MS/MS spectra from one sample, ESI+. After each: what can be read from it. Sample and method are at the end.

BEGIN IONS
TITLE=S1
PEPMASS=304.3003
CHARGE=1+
304.3002 100 C21H38N+ precursor
212.2375 19 C14H30N+
91.0544 33 C7H7+
80.0499 4 C5H6N+
END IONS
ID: Benzododecinium, CCCCCCCCCCCC[N+](C)(C)Cc1ccccc1 or a close isomer (C21H38N, [M]+). Class: Benzene and substituted derivatives. RT = 5.6 min.
Chance of each structure for C21H38N [M]+: Benzododecinium, CCCCCCCCCCCC[N+](C)(C)Cc1ccccc1 0.97 | not listed 0.03

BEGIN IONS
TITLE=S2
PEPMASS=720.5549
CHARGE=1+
679.3536 4
579.5356 85 C37H71O4+
565.5197 100 C36H69O4+
565.4342 7
518.0124 3
333.1598 3
207.2114 5 C15H27+
179.2079 3
123.1170 12 C9H15+
111.1165 8 C8H15+
109.1014 19 C8H13+
97.1013 17 C7H13+
95.0855 38 C7H11+
85.1014 16 C6H13+
83.0857 11 C6H11+
81.0702 17 C6H9+
81.0661 3
END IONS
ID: Fragments are those of a phosphatidylethanolamine. Mass fits PE 34:0, C39H78NO8P, as [M+H]+. RT = 5.6 min

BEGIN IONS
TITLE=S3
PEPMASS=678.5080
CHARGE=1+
537.4888 100 C34H65O4+
523.4734 16 C33H63O4+
268.2646 4 C17H34NO+
137.1328 4
123.1168 9 C9H15+
111.1173 6 C8H15+
109.1013 14 C8H13+
97.1014 10 C7H13+
95.0857 24 C7H11+
85.1014 6 C6H13+
83.0859 11 C6H11+
81.0701 18 C6H9+
END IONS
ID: PE 31:0, C36H72NO8P, [M+H]+; phosphatidylethanolamine by its class-specific fragments. Only the total of carbons and double bonds is known. RT = 5.6 min

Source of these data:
Organism or sample type: Bacillus subtilis
Mass spectrometer: Q Exactive
Study design: Bacillus subtilis variants recovered before (pre-ST) and after (post-ST) coculture with the soil fungus Setophoma terrestris were profiled by LC-MS/MS. The study asks how the metabolome changed, notably lipopeptides, and what drives the gain of antifungal activity. Many runs here (Bsub4_N) are bioactivity-guided fractions.
Run details: treatment: pre-ST (never exposed to fungus); strain: ALBA01
Title: Bacillus-Fungus interaction IV
